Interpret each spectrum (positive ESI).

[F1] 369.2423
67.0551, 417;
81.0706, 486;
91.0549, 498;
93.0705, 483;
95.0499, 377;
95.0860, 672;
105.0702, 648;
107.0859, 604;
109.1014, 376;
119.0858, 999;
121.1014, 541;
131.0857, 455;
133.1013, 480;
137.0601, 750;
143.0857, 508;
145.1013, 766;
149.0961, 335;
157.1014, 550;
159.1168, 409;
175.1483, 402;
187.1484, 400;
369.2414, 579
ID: Composition C24H33O3+; not identified further. Estimated probability 1.00. Collision energy 27.5.
Fragment ions: 67.0551 = C5H7+ | 81.0706 = C6H9+ | 91.0549 = C7H7+ | 93.0705 = C7H9+ | 95.0499 = C6H7O+ | 95.0860 = C7H11+ | 105.0702 = C8H9+ | 107.0859 = C8H11+ | 109.1014 = C8H13+ | 119.0858 = C9H11+ | 121.1014 = C9H13+ | 131.0857 = C10H11+ | 133.1013 = C10H13+ | 137.0601 = C8H9O2+ | 143.0857 = C11H11+ | 145.1013 = C11H13+ | 149.0961 = C10H13O+ | 157.1014 = C12H13+ | 159.1168 = C12H15+ | 175.1483 = C13H19+ | 187.1484 = C14H19+ | 369.2414 = precursor

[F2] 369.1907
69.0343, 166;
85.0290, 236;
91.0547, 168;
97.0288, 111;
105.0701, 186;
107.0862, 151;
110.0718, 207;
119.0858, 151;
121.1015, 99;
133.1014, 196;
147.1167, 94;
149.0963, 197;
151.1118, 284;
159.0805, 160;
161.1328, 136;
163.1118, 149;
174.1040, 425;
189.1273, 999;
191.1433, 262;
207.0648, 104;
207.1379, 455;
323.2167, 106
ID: Composition C19H29O7+; not identified further. Estimated probability 0.99. Collision energy 27.5.
Fragment ions: 69.0343 = C4H5O+ | 85.0290 = C4H5O2+ | 91.0547 = C7H7+ | 97.0288 = C5H5O2+ | 105.0701 = C8H9+ | 107.0862 = C8H11+ | 119.0858 = C9H11+ | 121.1015 = C9H13+ | 133.1014 = C10H13+ | 147.1167 = C11H15+ | 149.0963 = C10H13O+ | 151.1118 = C10H15O+ | 159.0805 = C11H11O+ | 161.1328 = C12H17+ | 163.1118 = C11H15O+ | 174.1040 = C12H14O+• | 189.1273 = C13H17O+ | 191.1433 = C13H19O+ | 207.0648 = C11H11O4+ | 207.1379 = C13H19O2+

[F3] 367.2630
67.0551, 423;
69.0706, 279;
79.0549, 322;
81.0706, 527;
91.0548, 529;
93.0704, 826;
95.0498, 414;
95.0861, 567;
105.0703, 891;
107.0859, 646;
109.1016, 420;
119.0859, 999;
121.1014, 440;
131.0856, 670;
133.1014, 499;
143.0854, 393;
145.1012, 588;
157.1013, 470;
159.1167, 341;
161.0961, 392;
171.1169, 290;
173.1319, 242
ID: Composition C25H35O2+; not identified further. Class: Prenol lipids. Estimated probability 0.99. Collision energy 27.5.
Fragment ions: 67.0551 = C5H7+ | 69.0706 = C5H9+ | 79.0549 = C6H7+ | 81.0706 = C6H9+ | 91.0548 = C7H7+ | 93.0704 = C7H9+ | 95.0498 = C6H7O+ | 95.0861 = C7H11+ | 105.0703 = C8H9+ | 107.0859 = C8H11+ | 109.1016 = C8H13+ | 119.0859 = C9H11+ | 121.1014 = C9H13+ | 131.0856 = C10H11+ | 133.1014 = C10H13+ | 143.0854 = C11H11+ | 145.1012 = C11H13+ | 157.1013 = C12H13+ | 159.1167 = C12H15+ | 161.0961 = C11H13O+ | 171.1169 = C13H15+ | 173.1319 = C13H17+

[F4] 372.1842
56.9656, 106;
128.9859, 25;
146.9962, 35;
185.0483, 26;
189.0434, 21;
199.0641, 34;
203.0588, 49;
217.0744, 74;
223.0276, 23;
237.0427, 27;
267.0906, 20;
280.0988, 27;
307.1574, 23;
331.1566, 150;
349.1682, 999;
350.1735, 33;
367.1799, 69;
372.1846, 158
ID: Not annotated. Collision energy 27.5.

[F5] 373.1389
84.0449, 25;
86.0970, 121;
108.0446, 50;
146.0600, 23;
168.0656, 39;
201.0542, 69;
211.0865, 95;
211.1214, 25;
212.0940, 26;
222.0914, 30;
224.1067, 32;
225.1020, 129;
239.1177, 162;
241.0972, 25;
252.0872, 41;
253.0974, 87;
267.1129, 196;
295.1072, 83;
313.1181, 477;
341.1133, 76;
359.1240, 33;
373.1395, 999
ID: Likely formula C19H20N2O6 ([M+H]+, ion C19H21N2O6+). Estimated probability 0.82. Collision energy 27.5.
Fragment ions: 84.0449 = C4H6NO+ | 86.0970 = C5H12N+ | 108.0446 = C6H6NO+ | 146.0600 = C9H8NO+ | 168.0656 = C8H10NO3+ | 201.0542 = C12H9O3+ | 211.0865 = C13H11N2O+ | 222.0914 = C15H12NO+ | 224.1067 = C15H14NO+ | 225.1020 = C14H13N2O+ | 239.1177 = C15H15N2O+ | 241.0972 = C14H13N2O2+ | 252.0872 = C12H14NO5+ | 253.0974 = C15H13N2O2+ | 267.1129 = C16H15N2O2+ | 295.1072 = C17H15N2O3+ loss of C2H6O3 | 313.1181 = C17H17N2O4+ loss of C2H4O2 | 341.1133 = C18H17N2O5+ loss of CH4O | 359.1240 = C18H19N2O6+ loss of CH2 | 373.1395 = precursor

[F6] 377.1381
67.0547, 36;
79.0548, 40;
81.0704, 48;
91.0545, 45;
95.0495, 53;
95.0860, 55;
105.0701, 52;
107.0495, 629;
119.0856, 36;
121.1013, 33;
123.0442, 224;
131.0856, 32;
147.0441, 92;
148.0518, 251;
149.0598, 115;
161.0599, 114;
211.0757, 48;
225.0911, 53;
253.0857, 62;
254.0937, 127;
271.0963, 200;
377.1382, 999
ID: Ion formula probably C23H21O5+. Estimated probability 0.82. Collision energy 27.5.
Fragment ions: 67.0547 = C5H7+ | 79.0548 = C6H7+ | 81.0704 = C6H9+ | 91.0545 = C7H7+ | 95.0495 = C6H7O+ | 95.0860 = C7H11+ | 105.0701 = C8H9+ | 107.0495 = C7H7O+ | 119.0856 = C9H11+ | 121.1013 = C9H13+ | 123.0442 = C7H7O2+ | 131.0856 = C10H11+ | 147.0441 = C9H7O2+ | 148.0518 = C9H8O2+• | 149.0598 = C9H9O2+ | 161.0599 = C10H9O2+ | 211.0757 = C14H11O2+ | 225.0911 = C15H13O2+ | 253.0857 = C16H13O3+ | 254.0937 = C16H14O3+• | 271.0963 = C16H15O4+ | 377.1382 = precursor

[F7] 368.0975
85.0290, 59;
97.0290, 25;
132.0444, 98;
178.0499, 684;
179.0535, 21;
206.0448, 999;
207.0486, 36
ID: Composition C16H18NO9+; not identified further. Estimated probability 1.00. Collision energy 27.5.
Fragment ions: 85.0290 = C4H5O2+ | 132.0444 = C8H6NO+ | 178.0499 = C9H8NO3+ | 206.0448 = C10H8NO4+

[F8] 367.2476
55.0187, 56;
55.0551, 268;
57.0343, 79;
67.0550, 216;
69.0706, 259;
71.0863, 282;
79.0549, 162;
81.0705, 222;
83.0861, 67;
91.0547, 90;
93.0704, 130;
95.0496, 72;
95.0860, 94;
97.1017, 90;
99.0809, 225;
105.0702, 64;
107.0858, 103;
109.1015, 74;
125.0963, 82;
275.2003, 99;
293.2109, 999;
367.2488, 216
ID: Composition C21H35O5+; not identified further. Estimated probability 0.96. Collision energy 27.5.
Fragment ions: 55.0187 = C3H3O+ | 55.0551 = C4H7+ | 57.0343 = C3H5O+ | 67.0550 = C5H7+ | 69.0706 = C5H9+ | 71.0863 = C5H11+ | 79.0549 = C6H7+ | 81.0705 = C6H9+ | 83.0861 = C6H11+ | 91.0547 = C7H7+ | 93.0704 = C7H9+ | 95.0496 = C6H7O+ | 95.0860 = C7H11+ | 97.1017 = C7H13+ | 99.0809 = C6H11O+ | 105.0702 = C8H9+ | 107.0858 = C8H11+ | 109.1015 = C8H13+ | 125.0963 = C8H13O+ | 275.2003 = C18H27O2+ loss of C3H8O3 | 293.2109 = C18H29O3+ loss of C3H6O2 | 367.2488 = precursor

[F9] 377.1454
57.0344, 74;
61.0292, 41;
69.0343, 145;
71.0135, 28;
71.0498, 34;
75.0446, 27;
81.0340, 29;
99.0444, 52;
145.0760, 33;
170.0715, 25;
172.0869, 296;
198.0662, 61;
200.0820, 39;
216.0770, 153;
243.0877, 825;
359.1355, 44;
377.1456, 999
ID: [M+H]+, C17H20N4O6, C(O)(CO)C(O)C(O)Cn1c2nc(=O)[nH]c(=O)c-2nc2cc(C)c(C)cc21, Riboflavin [level 2] Isomers are not excluded. Class: Pteridines and derivatives. Collision energy 27.5.
Fragment ions: 57.0344 = C3H5O+ | 61.0292 = C2H5O2+ | 69.0343 = C4H5O+ | 71.0135 = C3H3O2+ | 71.0498 = C4H7O+ | 75.0446 = C3H7O2+ | 81.0340 = C5H5O+ | 99.0444 = C5H7O2+ | 172.0869 = C10H10N3+ | 198.0662 = C11H8N3O+ | 200.0820 = C11H10N3O+ | 216.0770 = C11H10N3O2+ | 243.0877 = C12H11N4O2+ | 359.1355 = C17H19N4O5+ loss of H2O | 377.1456 = precursor

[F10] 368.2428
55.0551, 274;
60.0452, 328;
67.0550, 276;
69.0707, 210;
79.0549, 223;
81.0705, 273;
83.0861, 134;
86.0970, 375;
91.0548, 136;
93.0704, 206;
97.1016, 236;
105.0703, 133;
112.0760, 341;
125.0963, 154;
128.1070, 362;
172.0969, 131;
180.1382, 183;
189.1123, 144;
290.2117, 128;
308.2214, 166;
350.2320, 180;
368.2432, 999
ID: Composition C20H34NO5+; not identified further. Estimated probability 0.98. Collision energy 27.5.
Fragment ions: 55.0551 = C4H7+ | 60.0452 = C2H6NO+ | 67.0550 = C5H7+ | 69.0707 = C5H9+ | 79.0549 = C6H7+ | 81.0705 = C6H9+ | 83.0861 = C6H11+ | 86.0970 = C5H12N+ | 91.0548 = C7H7+ | 93.0704 = C7H9+ | 97.1016 = C7H13+ | 105.0703 = C8H9+ | 112.0760 = C6H10NO+ | 125.0963 = C8H13O+ | 128.1070 = C7H14NO+ | 172.0969 = C8H14NO3+ | 180.1382 = C11H18NO+ | 189.1123 = C9H17O4+ | 290.2117 = C18H28NO2+ loss of C2H6O3 | 308.2214 = C18H30NO3+ loss of C2H4O2 | 350.2320 = C20H32NO4+ loss of H2O | 368.2432 = precursor

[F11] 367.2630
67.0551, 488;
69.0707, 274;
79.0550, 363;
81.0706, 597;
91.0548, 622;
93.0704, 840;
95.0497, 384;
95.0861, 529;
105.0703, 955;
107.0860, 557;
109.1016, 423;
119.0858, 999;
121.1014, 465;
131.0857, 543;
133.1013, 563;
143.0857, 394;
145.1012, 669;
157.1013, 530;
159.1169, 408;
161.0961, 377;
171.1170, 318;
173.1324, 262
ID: Composition C25H35O2+; not identified further. Class: Prenol lipids. Estimated probability 0.99. Collision energy 27.5.
Possible structures (probability): CC(C=O)=CC=CC=C(C)C=CC=C(C)C=CC1C(C)=CC(O)CC1(C)C as [M+H]+: 0.19 | CC(C=O)=CC=CC=C(C)C=CC=C(C)C=CC1(O)C(C)(C)CCCC1(C)O as [M+H-H2O]+: 0.08 | something else: 0.73
Fragment ions: 67.0551 = C5H7+ | 69.0707 = C5H9+ | 79.0550 = C6H7+ | 81.0706 = C6H9+ | 91.0548 = C7H7+ | 93.0704 = C7H9+ | 95.0497 = C6H7O+ | 95.0861 = C7H11+ | 105.0703 = C8H9+ | 107.0860 = C8H11+ | 109.1016 = C8H13+ | 119.0858 = C9H11+ | 121.1014 = C9H13+ | 131.0857 = C10H11+ | 133.1013 = C10H13+ | 143.0857 = C11H11+ | 145.1012 = C11H13+ | 157.1013 = C12H13+ | 159.1169 = C12H15+ | 161.0961 = C11H13O+ | 171.1170 = C13H15+ | 173.1324 = C13H17+

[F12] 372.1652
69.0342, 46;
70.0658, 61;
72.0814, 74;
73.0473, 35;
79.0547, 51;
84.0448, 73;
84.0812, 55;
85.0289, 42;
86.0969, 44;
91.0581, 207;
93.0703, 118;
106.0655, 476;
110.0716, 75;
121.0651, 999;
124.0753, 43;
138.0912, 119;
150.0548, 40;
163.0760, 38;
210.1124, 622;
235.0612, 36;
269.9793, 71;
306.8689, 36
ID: Composition C17H26NO8+; not identified further. Estimated probability 1.00. Collision energy 27.5.
Fragment ions: 69.0342 = C4H5O+ | 70.0658 = C4H8N+ | 72.0814 = C4H10N+ | 79.0547 = C6H7+ | 84.0448 = C4H6NO+ | 84.0812 = C5H10N+ | 85.0289 = C4H5O2+ | 86.0969 = C5H12N+ | 93.0703 = C7H9+ | 106.0655 = C7H8N+ | 121.0651 = C8H9O+ | 124.0753 = C7H10NO+ | 138.0912 = C8H12NO+ | 150.0548 = C8H8NO2+ | 210.1124 = C11H16NO3+

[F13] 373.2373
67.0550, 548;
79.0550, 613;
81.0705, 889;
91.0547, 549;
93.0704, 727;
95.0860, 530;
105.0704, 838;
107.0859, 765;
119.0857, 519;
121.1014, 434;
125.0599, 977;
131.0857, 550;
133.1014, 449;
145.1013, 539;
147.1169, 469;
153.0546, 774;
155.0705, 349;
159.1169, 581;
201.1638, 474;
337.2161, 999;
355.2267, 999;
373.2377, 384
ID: Composition C23H33O4+; not identified further. Class: Steroids and steroid derivatives. Estimated probability 1.00. Collision energy 27.5.
Fragment ions: 67.0550 = C5H7+ | 79.0550 = C6H7+ | 81.0705 = C6H9+ | 91.0547 = C7H7+ | 93.0704 = C7H9+ | 95.0860 = C7H11+ | 105.0704 = C8H9+ | 107.0859 = C8H11+ | 119.0857 = C9H11+ | 121.1014 = C9H13+ | 125.0599 = C7H9O2+ | 131.0857 = C10H11+ | 133.1014 = C10H13+ | 145.1013 = C11H13+ | 147.1169 = C11H15+ | 153.0546 = C8H9O3+ | 155.0705 = C8H11O3+ | 159.1169 = C12H15+ | 201.1638 = C15H21+ | 337.2161 = C23H29O2+ loss of 2 H2O | 355.2267 = C23H31O3+ loss of H2O | 373.2377 = precursor

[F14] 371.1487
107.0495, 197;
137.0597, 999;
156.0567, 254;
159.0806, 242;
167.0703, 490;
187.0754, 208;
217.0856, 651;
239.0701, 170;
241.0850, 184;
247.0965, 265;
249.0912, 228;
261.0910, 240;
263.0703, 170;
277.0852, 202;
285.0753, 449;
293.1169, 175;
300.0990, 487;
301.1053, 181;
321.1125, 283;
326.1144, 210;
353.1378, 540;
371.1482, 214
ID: Composition C21H23O6+; not identified further. Estimated probability 0.99. Collision energy 27.5.
Fragment ions: 107.0495 = C7H7O+ | 137.0597 = C8H9O2+ | 156.0567 = C11H8O+• | 159.0806 = C11H11O+ | 167.0703 = C9H11O3+ | 187.0754 = C12H11O2+ | 217.0856 = C13H13O3+ | 239.0701 = C15H11O3+ | 247.0965 = C14H15O4+ | 249.0912 = C17H13O2+ | 261.0910 = C18H13O2+ | 277.0852 = C18H13O3+ loss of C3H10O3 | 285.0753 = C16H13O5+ loss of C5H10O | 293.1169 = C19H17O3+ loss of C2H6O3 | 300.0990 = C17H16O5+• | 321.1125 = C20H17O4+ loss of CH6O2 | 326.1144 = C19H18O5+• | 353.1378 = C21H21O5+ loss of H2O | 371.1482 = precursor

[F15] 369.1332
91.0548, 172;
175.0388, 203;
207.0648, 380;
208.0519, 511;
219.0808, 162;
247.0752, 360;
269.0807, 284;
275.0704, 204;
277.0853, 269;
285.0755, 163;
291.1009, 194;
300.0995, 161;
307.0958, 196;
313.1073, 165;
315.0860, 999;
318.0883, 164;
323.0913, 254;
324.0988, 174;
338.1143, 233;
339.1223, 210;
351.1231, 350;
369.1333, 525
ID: Composition C21H21O6+; not identified further. Estimated probability 0.98. Collision energy 27.5.
Fragment ions: 91.0548 = C7H7+ | 175.0388 = C10H7O3+ | 207.0648 = C11H11O4+ | 208.0519 = C14H8O2+• | 219.0808 = C16H11O+ | 247.0752 = C17H11O2+ | 269.0807 = C16H13O4+ | 275.0704 = C18H11O3+ loss of C3H10O3 | 277.0853 = C18H13O3+ loss of C3H8O3 | 285.0755 = C16H13O5+ loss of C5H8O | 291.1009 = C19H15O3+ loss of C2H6O3 | 300.0995 = C17H16O5+• | 307.0958 = C19H15O4+ loss of C2H6O2 | 313.1073 = C18H17O5+ loss of C3H4O | 315.0860 = C17H15O6+ loss of C4H6 | 318.0883 = C20H14O4+• | 323.0913 = C19H15O5+ loss of C2H6O | 324.0988 = C19H16O5+• | 338.1143 = C20H18O5+• | 339.1223 = C20H19O5+ loss of CH2O | 351.1231 = C21H19O5+ loss of H2O | 369.1333 = precursor

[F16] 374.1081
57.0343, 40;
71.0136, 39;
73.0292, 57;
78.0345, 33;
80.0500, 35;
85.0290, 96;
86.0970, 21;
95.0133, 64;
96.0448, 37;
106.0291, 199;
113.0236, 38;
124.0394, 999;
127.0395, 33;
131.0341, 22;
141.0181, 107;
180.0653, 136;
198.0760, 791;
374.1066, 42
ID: Composition C15H20NO10+; not identified further. Class: Organooxygen compounds. Estimated probability 1.00. Collision energy 27.5.
Fragment ions: 57.0343 = C3H5O+ | 73.0292 = C3H5O2+ | 85.0290 = C4H5O2+ | 95.0133 = C5H3O2+ | 106.0291 = C6H4NO+ | 124.0394 = C6H6NO2+ | 141.0181 = C6H5O4+ | 180.0653 = C9H10NO3+ | 198.0760 = C9H12NO4+ | 374.1066 = precursor

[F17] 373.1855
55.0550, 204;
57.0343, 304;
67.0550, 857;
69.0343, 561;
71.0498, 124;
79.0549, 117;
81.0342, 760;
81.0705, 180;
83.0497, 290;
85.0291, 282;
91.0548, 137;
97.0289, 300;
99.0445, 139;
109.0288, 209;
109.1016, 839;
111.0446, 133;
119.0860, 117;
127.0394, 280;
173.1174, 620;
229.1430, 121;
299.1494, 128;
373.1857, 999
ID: Composition C18H29O8+; not identified further. Estimated probability 0.96. Collision energy 27.5.
Fragment ions: 55.0550 = C4H7+ | 57.0343 = C3H5O+ | 67.0550 = C5H7+ | 69.0343 = C4H5O+ | 71.0498 = C4H7O+ | 79.0549 = C6H7+ | 81.0342 = C5H5O+ | 81.0705 = C6H9+ | 83.0497 = C5H7O+ | 85.0291 = C4H5O2+ | 91.0548 = C7H7+ | 97.0289 = C5H5O2+ | 99.0445 = C5H7O2+ | 109.0288 = C6H5O2+ | 109.1016 = C8H13+ | 111.0446 = C6H7O2+ | 119.0860 = C9H11+ | 127.0394 = C6H7O3+ | 173.1174 = C9H17O3+ | 229.1430 = C12H21O4+ | 299.1494 = C15H23O6+ loss of C3H6O2 | 373.1857 = precursor

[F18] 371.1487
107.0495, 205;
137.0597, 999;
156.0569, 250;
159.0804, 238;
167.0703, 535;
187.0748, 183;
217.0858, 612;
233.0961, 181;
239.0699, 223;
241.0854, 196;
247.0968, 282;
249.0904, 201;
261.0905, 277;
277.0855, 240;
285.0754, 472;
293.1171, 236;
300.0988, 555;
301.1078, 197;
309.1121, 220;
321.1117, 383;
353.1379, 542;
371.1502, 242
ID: Composition C21H23O6+; not identified further. Estimated probability 0.99. Collision energy 27.5.
Fragment ions: 107.0495 = C7H7O+ | 137.0597 = C8H9O2+ | 156.0569 = C11H8O+• | 159.0804 = C11H11O+ | 167.0703 = C9H11O3+ | 187.0748 = C12H11O2+ | 217.0858 = C13H13O3+ | 233.0961 = C17H13O+ | 239.0699 = C15H11O3+ | 241.0854 = C15H13O3+ | 247.0968 = C14H15O4+ | 249.0904 = C17H13O2+ | 261.0905 = C18H13O2+ | 277.0855 = C18H13O3+ loss of C3H10O3 | 285.0754 = C16H13O5+ loss of C5H10O | 293.1171 = C19H17O3+ loss of C2H6O3 | 300.0988 = C17H16O5+• | 301.1078 = C17H17O5+ loss of C4H6O | 309.1121 = C19H17O4+ loss of C2H6O2 | 321.1117 = C20H17O4+ loss of CH6O2 | 353.1379 = C21H21O5+ loss of H2O | 371.1502 = precursor

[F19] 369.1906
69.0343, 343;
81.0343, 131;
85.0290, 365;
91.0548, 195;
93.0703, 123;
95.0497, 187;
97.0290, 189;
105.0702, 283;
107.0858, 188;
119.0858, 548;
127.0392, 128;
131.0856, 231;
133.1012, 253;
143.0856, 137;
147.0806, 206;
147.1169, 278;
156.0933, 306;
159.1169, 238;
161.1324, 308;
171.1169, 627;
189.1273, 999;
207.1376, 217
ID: Composition C19H29O7+; not identified further. Estimated probability 0.99. Collision energy 27.5.
Fragment ions: 69.0343 = C4H5O+ | 81.0343 = C5H5O+ | 85.0290 = C4H5O2+ | 91.0548 = C7H7+ | 93.0703 = C7H9+ | 95.0497 = C6H7O+ | 97.0290 = C5H5O2+ | 105.0702 = C8H9+ | 107.0858 = C8H11+ | 119.0858 = C9H11+ | 127.0392 = C6H7O3+ | 131.0856 = C10H11+ | 133.1012 = C10H13+ | 143.0856 = C11H11+ | 147.0806 = C10H11O+ | 147.1169 = C11H15+ | 156.0933 = C12H12+• | 159.1169 = C12H15+ | 161.1324 = C12H17+ | 171.1169 = C13H15+ | 189.1273 = C13H17O+ | 207.1376 = C13H19O2+

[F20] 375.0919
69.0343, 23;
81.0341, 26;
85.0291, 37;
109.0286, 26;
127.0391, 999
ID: Likely formula C15H18O11 ([M+H]+, ion C15H19O11+). Estimated probability 0.99. Collision energy 27.5.
Possible structures for C15H18O11 [M+H]+ (probability): Cc1occc(=O)c1OC1OC(COC(=O)CC(=O)O)C(O)C(O)C1O (in silico): 0.20 | something else: 0.80
Fragment ions: 127.0391 = C6H7O3+

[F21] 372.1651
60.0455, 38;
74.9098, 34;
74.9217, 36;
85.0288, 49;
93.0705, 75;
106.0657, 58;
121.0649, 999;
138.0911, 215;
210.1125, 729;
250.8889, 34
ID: Composition C17H26NO8+; not identified further. Estimated probability 1.00. Collision energy 27.5.
Fragment ions: 85.0288 = C4H5O2+ | 93.0705 = C7H9+ | 106.0657 = C7H8N+ | 121.0649 = C8H9O+ | 138.0911 = C8H12NO+ | 210.1125 = C11H16NO3+

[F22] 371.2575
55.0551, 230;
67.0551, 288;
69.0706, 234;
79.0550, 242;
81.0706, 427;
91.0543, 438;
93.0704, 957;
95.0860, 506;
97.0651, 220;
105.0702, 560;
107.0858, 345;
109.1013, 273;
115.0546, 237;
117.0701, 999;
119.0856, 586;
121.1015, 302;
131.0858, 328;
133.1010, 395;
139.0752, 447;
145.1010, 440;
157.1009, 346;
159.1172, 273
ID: Composition C24H35O3+; not identified further. Estimated probability 0.99. Collision energy 27.5.
Fragment ions: 55.0551 = C4H7+ | 67.0551 = C5H7+ | 69.0706 = C5H9+ | 79.0550 = C6H7+ | 81.0706 = C6H9+ | 91.0543 = C7H7+ | 93.0704 = C7H9+ | 95.0860 = C7H11+ | 97.0651 = C6H9O+ | 105.0702 = C8H9+ | 107.0858 = C8H11+ | 109.1013 = C8H13+ | 115.0546 = C9H7+ | 117.0701 = C9H9+ | 119.0856 = C9H11+ | 121.1015 = C9H13+ | 131.0858 = C10H11+ | 133.1010 = C10H13+ | 139.0752 = C8H11O2+ | 145.1010 = C11H13+ | 157.1009 = C12H13+ | 159.1172 = C12H15+

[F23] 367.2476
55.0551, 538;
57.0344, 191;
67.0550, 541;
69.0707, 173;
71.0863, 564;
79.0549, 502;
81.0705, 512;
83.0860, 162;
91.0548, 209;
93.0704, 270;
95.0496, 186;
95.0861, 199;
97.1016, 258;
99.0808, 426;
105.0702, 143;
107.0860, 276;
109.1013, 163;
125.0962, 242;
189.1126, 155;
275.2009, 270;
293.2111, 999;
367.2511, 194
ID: Composition C21H35O5+; not identified further. Estimated probability 0.96. Collision energy 27.5.
Fragment ions: 55.0551 = C4H7+ | 57.0344 = C3H5O+ | 67.0550 = C5H7+ | 69.0707 = C5H9+ | 71.0863 = C5H11+ | 79.0549 = C6H7+ | 81.0705 = C6H9+ | 83.0860 = C6H11+ | 91.0548 = C7H7+ | 93.0704 = C7H9+ | 95.0496 = C6H7O+ | 95.0861 = C7H11+ | 97.1016 = C7H13+ | 99.0808 = C6H11O+ | 105.0702 = C8H9+ | 107.0860 = C8H11+ | 109.1013 = C8H13+ | 125.0962 = C8H13O+ | 189.1126 = C9H17O4+ | 275.2009 = C18H27O2+ loss of C3H8O3 | 293.2111 = C18H29O3+ loss of C3H6O2 | 367.2511 = precursor

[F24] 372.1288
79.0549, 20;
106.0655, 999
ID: Likely formula C16H21NO9 ([M+H]+, ion C16H22NO9+). Estimated probability 0.97. Collision energy 27.5.
Possible structures for C16H21NO9 [M+H]+ (probability): Nc1ccccc1COC1OC(COC(=O)CC(=O)O)C(O)C(O)C1O (in silico): 0.16 | O=C(O)CC(=O)Nc1ccccc1COC1OC(CO)C(O)C(O)C1O: 0.08 | something else: 0.76
Fragment ions: 106.0655 = C7H8N+

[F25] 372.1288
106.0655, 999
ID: Likely formula C16H21NO9 ([M+H]+, ion C16H22NO9+). Estimated probability 0.97. Collision energy 27.5.
Possible structures for C16H21NO9 [M+H]+ (probability): Nc1ccccc1COC1OC(COC(=O)CC(=O)O)C(O)C(O)C1O (in silico): 0.16 | O=C(O)CC(=O)Nc1ccccc1COC1OC(CO)C(O)C(O)C1O: 0.08 | something else: 0.76
Fragment ions: 106.0655 = C7H8N+

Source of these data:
Organism listed for the study: Sesbania cannabina
Acquired on: Q Exactive
Data set: Reference metabolome of Sesbania cannabina, several tissues, redundant spectra removed
